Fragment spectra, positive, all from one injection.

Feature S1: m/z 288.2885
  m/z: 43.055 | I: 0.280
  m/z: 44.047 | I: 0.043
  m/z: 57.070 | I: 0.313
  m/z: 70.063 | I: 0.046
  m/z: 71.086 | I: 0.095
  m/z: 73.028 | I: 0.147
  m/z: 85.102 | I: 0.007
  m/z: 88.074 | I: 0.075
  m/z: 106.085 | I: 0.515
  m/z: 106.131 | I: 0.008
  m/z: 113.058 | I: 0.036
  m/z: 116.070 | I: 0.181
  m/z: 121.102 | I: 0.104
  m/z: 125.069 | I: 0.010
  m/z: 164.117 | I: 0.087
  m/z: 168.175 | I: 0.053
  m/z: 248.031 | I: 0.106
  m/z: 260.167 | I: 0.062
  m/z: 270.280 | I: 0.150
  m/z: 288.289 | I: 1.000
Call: Composition C17H38NO2+; not identified further. Class: Fatty Acyls. RT 131.4 min.
Assigned peaks: 288.289 = C17H38NO2+ precursor; 270.280 = C17H36NO+; 121.102 = C9H13+; 73.028 = C3H5O2+; 71.086 = C5H11+; 57.070 = C4H9+; 43.055 = C3H7+

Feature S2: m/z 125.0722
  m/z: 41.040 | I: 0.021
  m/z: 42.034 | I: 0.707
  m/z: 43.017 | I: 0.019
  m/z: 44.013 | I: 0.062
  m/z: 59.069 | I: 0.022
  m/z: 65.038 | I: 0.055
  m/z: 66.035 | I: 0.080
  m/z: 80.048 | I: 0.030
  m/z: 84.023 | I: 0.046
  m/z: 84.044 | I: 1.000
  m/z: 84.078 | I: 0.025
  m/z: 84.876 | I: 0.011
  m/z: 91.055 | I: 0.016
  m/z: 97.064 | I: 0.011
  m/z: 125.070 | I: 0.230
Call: Composition C6H9N2O+; not identified further. RT 131.2 min.
Assigned peaks: 125.070 = C6H9N2O+ precursor; 84.044 = C4H6NO+; 65.038 = C5H5+; 44.013 = CH2NO+; 42.034 = C2H4N+

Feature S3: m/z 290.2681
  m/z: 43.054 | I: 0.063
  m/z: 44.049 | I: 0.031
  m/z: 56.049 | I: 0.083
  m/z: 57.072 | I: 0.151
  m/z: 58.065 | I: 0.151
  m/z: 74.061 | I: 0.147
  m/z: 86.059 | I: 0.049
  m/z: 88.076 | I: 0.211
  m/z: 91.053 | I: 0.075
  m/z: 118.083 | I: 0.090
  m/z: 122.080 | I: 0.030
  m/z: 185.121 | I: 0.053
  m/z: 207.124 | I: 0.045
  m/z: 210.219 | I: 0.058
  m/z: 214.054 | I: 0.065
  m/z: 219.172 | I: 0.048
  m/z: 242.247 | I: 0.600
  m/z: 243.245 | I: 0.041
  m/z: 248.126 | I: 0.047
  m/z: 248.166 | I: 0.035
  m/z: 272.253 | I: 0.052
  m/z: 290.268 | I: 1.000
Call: Composition C16H36NO3+; not identified further. Class: Organonitrogen compounds. RT 131.1 min.
Possible structures for C16H35NO3 [M+H]+ (probability): N,N-bis(2-hydroxyethyl)dodecan-1-amine oxide, CCCCCCCCCCCC[N+]([O-])(CCO)CCO (0.52); other (0.48)
Assigned peaks: 290.268 = C16H36NO3+ precursor; 242.247 = C15H32NO+; 122.080 = C4H12NO3+; 91.053 = C7H7+; 88.076 = C4H10NO+; 74.061 = C3H8NO+; 58.065 = C3H8N+; 56.049 = C3H6N+; 44.049 = C2H6N+; 43.054 = C3H7+

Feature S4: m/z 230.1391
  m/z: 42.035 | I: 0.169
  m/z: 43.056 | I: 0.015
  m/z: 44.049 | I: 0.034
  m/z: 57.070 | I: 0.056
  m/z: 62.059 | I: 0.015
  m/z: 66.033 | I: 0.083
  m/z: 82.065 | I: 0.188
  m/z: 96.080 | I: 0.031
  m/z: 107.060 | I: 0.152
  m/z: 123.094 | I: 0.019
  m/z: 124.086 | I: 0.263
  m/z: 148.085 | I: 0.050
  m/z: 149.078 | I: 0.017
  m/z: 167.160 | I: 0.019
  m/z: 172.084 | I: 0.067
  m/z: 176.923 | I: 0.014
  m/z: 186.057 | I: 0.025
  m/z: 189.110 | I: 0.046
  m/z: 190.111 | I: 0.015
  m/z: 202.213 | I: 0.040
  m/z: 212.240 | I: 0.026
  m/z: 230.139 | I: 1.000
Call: Composition C12H16N5+; not identified further. Class: Diazines. RT 131.4 min.
Assigned peaks: 230.139 = C12H16N5+ precursor; 124.086 = C6H10N3+; 107.060 = C6H7N2+; 96.080 = C6H10N+; 82.065 = C5H8N+; 66.033 = C4H4N+; 57.070 = C4H9+; 44.049 = C2H6N+; 42.035 = C2H4N+

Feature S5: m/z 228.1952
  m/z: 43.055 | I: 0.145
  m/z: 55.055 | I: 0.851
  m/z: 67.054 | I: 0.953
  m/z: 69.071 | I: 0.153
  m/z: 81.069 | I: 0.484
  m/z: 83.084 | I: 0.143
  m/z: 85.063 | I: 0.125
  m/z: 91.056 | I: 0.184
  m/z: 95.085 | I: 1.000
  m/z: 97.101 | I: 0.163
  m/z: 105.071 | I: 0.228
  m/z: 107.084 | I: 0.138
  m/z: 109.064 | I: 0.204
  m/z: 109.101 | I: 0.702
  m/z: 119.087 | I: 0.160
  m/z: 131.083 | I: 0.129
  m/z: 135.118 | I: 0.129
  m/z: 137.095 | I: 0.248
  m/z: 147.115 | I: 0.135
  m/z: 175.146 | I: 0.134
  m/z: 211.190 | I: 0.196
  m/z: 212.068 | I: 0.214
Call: Composition C13H26NO2+; not identified further. RT 131.4 min.
Assigned peaks: 135.118 = C10H15+; 109.101 = C8H13+; 109.064 = C7H9O+; 105.071 = C8H9+; 97.101 = C7H13+; 95.085 = C7H11+; 83.084 = C6H11+; 81.069 = C6H9+; 69.071 = C5H9+; 67.054 = C5H7+; 55.055 = C4H7+; 43.055 = C3H7+

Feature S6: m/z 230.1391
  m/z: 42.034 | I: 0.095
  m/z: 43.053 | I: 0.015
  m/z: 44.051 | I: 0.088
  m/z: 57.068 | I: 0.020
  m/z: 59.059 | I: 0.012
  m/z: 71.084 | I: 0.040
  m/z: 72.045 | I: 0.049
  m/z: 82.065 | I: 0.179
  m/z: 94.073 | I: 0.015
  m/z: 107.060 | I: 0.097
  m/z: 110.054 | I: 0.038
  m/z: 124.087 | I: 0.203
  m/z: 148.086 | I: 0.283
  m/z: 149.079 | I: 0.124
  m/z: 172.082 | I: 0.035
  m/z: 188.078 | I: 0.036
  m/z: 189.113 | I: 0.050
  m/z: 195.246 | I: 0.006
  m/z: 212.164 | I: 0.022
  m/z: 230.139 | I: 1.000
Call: Composition C12H16N5+; not identified further. Class: Diazines. RT 131.3 min.
Assigned peaks: 230.139 = C12H16N5+ precursor; 189.113 = C10H13N4+; 148.086 = C8H10N3+; 124.087 = C6H10N3+; 107.060 = C6H7N2+; 82.065 = C5H8N+; 71.084 = C5H11+; 44.051 = C2H6N+; 43.053 = C3H7+; 42.034 = C2H4N+

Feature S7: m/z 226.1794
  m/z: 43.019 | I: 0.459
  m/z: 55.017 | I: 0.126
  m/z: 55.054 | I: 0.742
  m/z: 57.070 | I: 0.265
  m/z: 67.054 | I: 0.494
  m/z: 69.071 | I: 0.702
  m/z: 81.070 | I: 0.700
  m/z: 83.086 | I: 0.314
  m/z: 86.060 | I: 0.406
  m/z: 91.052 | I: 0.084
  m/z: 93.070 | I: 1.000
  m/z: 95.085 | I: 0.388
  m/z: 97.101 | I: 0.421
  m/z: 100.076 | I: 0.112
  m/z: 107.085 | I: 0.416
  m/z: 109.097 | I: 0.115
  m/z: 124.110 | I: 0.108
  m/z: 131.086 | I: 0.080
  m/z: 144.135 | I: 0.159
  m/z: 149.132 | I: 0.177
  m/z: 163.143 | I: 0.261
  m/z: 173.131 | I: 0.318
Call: Composition C13H24NO2+; not identified further. RT 131.5 min.
Assigned peaks: 173.131 = C13H17+; 149.132 = C11H17+; 131.086 = C10H11+; 107.085 = C8H11+; 100.076 = C5H10NO+; 97.101 = C7H13+; 95.085 = C7H11+; 93.070 = C7H9+; 86.060 = C4H8NO+; 83.086 = C6H11+; 81.070 = C6H9+; 69.071 = C5H9+; 67.054 = C5H7+; 57.070 = C4H9+; 55.054 = C4H7+; 55.017 = C3H3O+; 43.019 = C2H3O+

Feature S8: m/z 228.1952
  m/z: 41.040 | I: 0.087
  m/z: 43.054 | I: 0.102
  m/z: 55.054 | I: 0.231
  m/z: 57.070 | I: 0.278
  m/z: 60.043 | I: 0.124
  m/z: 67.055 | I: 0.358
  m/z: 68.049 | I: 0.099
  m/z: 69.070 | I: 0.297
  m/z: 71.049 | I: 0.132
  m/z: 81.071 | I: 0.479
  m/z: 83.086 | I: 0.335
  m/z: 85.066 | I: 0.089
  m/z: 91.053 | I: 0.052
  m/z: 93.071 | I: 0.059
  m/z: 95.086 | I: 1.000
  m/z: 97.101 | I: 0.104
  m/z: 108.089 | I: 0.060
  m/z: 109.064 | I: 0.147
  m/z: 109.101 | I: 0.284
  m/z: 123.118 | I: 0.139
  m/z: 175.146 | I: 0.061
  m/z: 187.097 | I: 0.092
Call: Composition C13H26NO2+; not identified further. RT 131.3 min.
Possible structures for C13H25NO2 [M+H]+ (probability): 13-aminotridec-8-enoic acid, NCCCCC=CCCCCCCC(=O)O (0.12); 12-oxotridecanamide, CC(=O)CCCCCCCCCCC(N)=O (0.12); other (0.76)
Assigned peaks: 109.101 = C8H13+; 109.064 = C7H9O+; 97.101 = C7H13+; 95.086 = C7H11+; 93.071 = C7H9+; 83.086 = C6H11+; 71.049 = C4H7O+; 69.070 = C5H9+; 68.049 = C4H6N+; 67.055 = C5H7+; 60.043 = C2H6NO+; 57.070 = C4H9+; 55.054 = C4H7+; 43.054 = C3H7+; 41.040 = C3H5+

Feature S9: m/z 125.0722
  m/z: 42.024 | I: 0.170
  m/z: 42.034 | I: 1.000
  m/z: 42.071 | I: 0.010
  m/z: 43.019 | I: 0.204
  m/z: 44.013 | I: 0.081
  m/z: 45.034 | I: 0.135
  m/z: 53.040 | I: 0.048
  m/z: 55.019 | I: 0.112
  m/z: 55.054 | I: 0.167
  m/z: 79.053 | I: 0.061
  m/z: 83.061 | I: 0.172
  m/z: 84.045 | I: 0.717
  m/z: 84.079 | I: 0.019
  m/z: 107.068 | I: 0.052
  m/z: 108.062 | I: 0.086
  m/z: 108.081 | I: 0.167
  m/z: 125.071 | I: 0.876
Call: Composition C6H9N2O+; not identified further. RT 131.2 min.
Assigned peaks: 125.071 = C6H9N2O+ precursor; 84.045 = C4H6NO+; 83.061 = C4H7N2+; 55.054 = C4H7+; 45.034 = C2H5O+; 44.013 = CH2NO+; 42.034 = C2H4N+

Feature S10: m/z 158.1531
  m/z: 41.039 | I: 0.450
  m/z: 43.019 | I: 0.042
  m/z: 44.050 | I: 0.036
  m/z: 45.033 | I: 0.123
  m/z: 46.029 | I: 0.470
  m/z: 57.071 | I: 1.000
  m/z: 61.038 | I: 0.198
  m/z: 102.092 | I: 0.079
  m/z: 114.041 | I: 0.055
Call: Likely formula C9H19NO ([M+H]+, ion C9H20NO+). Class: Carboxylic acids and derivatives. RT 131.5 min.
Assigned peaks: 102.092 = C5H12NO+; 57.071 = C4H9+; 46.029 = CH4NO+; 45.033 = C2H5O+; 41.039 = C3H5+

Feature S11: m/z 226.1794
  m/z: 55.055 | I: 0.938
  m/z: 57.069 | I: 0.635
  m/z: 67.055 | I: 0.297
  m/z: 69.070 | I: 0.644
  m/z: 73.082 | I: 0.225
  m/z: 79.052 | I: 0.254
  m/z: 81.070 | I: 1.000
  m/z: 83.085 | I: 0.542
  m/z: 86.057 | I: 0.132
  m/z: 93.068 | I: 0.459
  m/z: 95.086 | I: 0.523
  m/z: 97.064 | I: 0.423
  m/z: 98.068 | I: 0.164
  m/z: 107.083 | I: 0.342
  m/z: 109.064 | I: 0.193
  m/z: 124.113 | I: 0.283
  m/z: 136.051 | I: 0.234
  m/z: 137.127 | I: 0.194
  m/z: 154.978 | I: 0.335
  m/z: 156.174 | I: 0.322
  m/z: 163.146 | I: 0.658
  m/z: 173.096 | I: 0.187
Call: Composition C13H24NO2+; not identified further. RT 131.5 min.
Assigned peaks: 156.174 = C10H22N+; 109.064 = C7H9O+; 97.064 = C6H9O+; 95.086 = C7H11+; 83.085 = C6H11+; 81.070 = C6H9+; 69.070 = C5H9+; 67.055 = C5H7+; 57.069 = C4H9+; 55.055 = C4H7+

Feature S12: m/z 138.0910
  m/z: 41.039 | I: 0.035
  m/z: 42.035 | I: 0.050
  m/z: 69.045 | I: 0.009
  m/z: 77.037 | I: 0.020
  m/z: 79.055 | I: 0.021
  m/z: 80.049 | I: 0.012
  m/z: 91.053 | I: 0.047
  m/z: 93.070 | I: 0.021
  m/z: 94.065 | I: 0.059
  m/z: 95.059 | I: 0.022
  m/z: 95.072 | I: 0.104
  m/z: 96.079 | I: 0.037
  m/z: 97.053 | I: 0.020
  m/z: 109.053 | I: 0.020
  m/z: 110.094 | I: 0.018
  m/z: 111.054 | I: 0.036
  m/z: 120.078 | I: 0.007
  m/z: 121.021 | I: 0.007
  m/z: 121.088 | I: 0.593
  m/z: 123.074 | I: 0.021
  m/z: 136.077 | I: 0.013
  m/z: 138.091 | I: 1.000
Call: Likely formula C8H11NO ([M+H]+, ion C8H12NO+). RT 131.1 min.
Possible structures (probability): 2,4,6-Trimethylpyridine 1-oxide, Cc1cc(C)[n+]([O-])c(C)c1 as [M+H]+ (0.25); 1-hydroxy-2,4,5-trimethylpyridin-1-ium, Cc1cc(C)[n+](O)cc1C as [M]+ (0.13); 1-hydroxy-2,3,6-trimethylpyridin-1-ium, Cc1ccc(C)[n+](O)c1C as [M]+ (0.09); 1-hydroxy-2,3,4-trimethylpyridin-1-ium, Cc1cc[n+](O)c(C)c1C as [M]+ (0.07); 2,3,5-trimethyl-1-oxidopyridin-1-ium, Cc1cc(C)c(C)[n+]([O-])c1 as [M+H]+ (0.04); other (0.42)
Assigned peaks: 138.091 = C8H12NO+ precursor; 121.088 = C8H11N+•; 94.065 = C6H8N+; 91.053 = C7H7+; 41.039 = C3H5+

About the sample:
Sample origin: Homo sapiens
MS platform: 6545 Q-TOF LC/MS
Project: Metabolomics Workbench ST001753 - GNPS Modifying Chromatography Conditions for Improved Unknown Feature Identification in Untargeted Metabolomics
